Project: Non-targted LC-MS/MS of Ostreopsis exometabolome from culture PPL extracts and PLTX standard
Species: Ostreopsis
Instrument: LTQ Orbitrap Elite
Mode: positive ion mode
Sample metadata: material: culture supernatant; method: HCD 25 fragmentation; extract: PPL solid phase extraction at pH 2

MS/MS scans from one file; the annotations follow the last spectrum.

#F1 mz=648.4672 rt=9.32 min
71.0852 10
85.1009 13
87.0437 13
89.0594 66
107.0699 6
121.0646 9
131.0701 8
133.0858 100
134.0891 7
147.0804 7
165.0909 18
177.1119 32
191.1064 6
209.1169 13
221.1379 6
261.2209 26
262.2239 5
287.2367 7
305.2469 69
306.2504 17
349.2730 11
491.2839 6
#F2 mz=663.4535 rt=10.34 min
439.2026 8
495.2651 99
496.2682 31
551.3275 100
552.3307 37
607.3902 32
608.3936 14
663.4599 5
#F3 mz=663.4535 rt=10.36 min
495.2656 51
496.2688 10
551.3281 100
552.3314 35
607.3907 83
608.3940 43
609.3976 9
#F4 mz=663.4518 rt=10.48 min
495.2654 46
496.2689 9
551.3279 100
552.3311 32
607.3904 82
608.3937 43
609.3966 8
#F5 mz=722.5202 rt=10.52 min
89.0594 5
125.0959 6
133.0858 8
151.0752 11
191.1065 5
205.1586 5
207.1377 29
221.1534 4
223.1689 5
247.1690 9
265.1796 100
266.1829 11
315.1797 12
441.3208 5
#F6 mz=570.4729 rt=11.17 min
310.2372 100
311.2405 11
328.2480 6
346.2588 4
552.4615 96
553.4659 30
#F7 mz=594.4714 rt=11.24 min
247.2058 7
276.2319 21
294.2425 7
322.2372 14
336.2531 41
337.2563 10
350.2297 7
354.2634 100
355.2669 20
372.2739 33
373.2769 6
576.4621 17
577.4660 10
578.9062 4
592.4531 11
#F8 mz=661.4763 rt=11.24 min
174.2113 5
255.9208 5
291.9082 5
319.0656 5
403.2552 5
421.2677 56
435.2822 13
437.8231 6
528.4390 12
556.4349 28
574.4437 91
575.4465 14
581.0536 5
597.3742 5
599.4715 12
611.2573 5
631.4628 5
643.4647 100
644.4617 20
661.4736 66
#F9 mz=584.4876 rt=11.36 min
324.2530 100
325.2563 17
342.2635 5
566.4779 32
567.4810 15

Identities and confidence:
F1 (648.4672): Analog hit: Nonoxynol-9 | CCCCCCCCCc1ccc(OCCOCCOCCOCCOCCOCCOCCOCCOCCO)cc1 | [M+NH4]+ | delta +14.0157 | +CH2. So [M+NH4]+ of C34H62O10. Suggests one more CH2 (methylated form or homolog). The formula is firmer than the structure.
Fragment ions: 71.0852 C5H11+; 85.1009 C6H13+; 87.0437 C4H7O2+; 107.0699 C4H11O3+; 121.0646 C8H9O+; 131.0701 C6H11O3+; 147.0804 C10H11O+; 165.0909 C10H13O2+; 191.1064 C12H15O2+; 209.1169 C12H17O3+; 261.2209 C18H29O+; 287.2367 C20H31O+; 305.2469 C20H33O2+; 349.2730 C22H37O3+; 491.2839 C24H43O10+ (C10H23N lost)
F2 (663.4535): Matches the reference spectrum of Tris(2,4-di-tert-butylphenyl)phosphate. Formula C42H63O4P, ion [M+H]+, structure CC(C)(C)c1ccc(OP(=O)(Oc2ccc(C(C)(C)C)cc2C(C)(C)C)Oc2ccc(C(C)(C)C)cc2C(C)(C)C)c(C(C)(C)C)c1. Regioisomers cannot be ruled out by MS2.
Fragment ions: 439.2026 C26H32O4P+; 495.2651 C30H40O4P+ (C12H24 lost); 551.3275 C34H48O4P+ (C8H16 lost); 607.3902 C38H56O4P+ (C4H8 lost); 663.4599 precursor
F3 (663.4535): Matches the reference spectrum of Tris(2,4-di-tert-butylphenyl)phosphate. Formula C42H63O4P, ion [M+H]+, structure CC(C)(C)c1ccc(OP(=O)(Oc2ccc(C(C)(C)C)cc2C(C)(C)C)Oc2ccc(C(C)(C)C)cc2C(C)(C)C)c(C(C)(C)C)c1.
Fragment ions: 495.2656 C30H40O4P+ (C12H24 lost); 551.3281 C34H48O4P+ (C8H16 lost); 607.3907 C38H56O4P+ (C4H8 lost)
F4 (663.4518): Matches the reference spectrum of Tris(2,4-di-tert-butylphenyl)phosphate. Formula C42H63O4P, ion [M+H]+, structure CC(C)(C)c1ccc(OP(=O)(Oc2ccc(C(C)(C)C)cc2C(C)(C)C)Oc2ccc(C(C)(C)C)cc2C(C)(C)C)c(C(C)(C)C)c1.
Fragment ions: 495.2654 C30H40O4P+ (C12H24 lost); 551.3279 C34H48O4P+ (C8H16 lost); 607.3904 C38H56O4P+ (C4H8 lost)
F5 (722.5202): Likely formula C41H68O9 ([M+NH4]+, ion C41H72NO9+).
Fragment ions: 125.0959 C8H13O+; 151.0752 C9H11O2+; 191.1065 C12H15O2+; 205.1586 C14H21O+; 207.1377 C13H19O2+; 221.1534 C14H21O2+; 223.1689 C14H23O2+; 247.1690 C16H23O2+; 265.1796 C16H25O3+; 315.1797 C16H27O6+; 441.3208 C25H45O6+
F6 (570.4729): Tentative composition C33H64NO6+. (p = 0.78).
Fragment ions: 310.2372 C18H32NO3+; 328.2480 C18H34NO4+; 346.2588 C18H36NO5+; 552.4615 C33H62NO5+ (H2O lost)
F7 (594.4714): Level 4: C35H63NO6 | [M+H]+.
Fragment ions: 247.2058 C17H27O+; 276.2319 C18H30NO+; 294.2425 C18H32NO2+; 322.2372 C19H32NO3+; 336.2531 C20H34NO3+; 354.2634 C20H36NO4+; 372.2739 C20H38NO5+; 576.4621 C35H62NO5+ (H2O lost)
F8 (661.4763): Likely formula C36H66N2O7 ([M+Na]+, ion C36H66N2NaO7+).
Fragment ions: 403.2552 C21H36N2NaO4+; 435.2822 C22H40N2NaO5+; 631.4628 C35H64N2NaO6+ (CH2O lost); 643.4647 C36H64N2NaO6+ (H2O lost); 661.4736 precursor
Chance of each structure for C36H66N2O7 [M+Na]+: 53% CC(C)CCCCCCCC=CCCC(=O)OC(CCCCCCCCCCC(C)C)CC(=O)NCC(=O)NC(CO)C(=O)O; 13% CCCCCC=CCCCCCCCC(=O)OC(CCCCCCCC)CCCCCCC(=O)NCC(=O)NC(CO)C(=O)O; 34% other
F9 (584.4876): Likely formula C34H65NO6 ([M+H]+, ion C34H66NO6+). (p = 0.99).
Fragment ions: 324.2530 C19H34NO3+; 342.2635 C19H36NO4+; 566.4779 C34H64NO5+ (H2O lost)
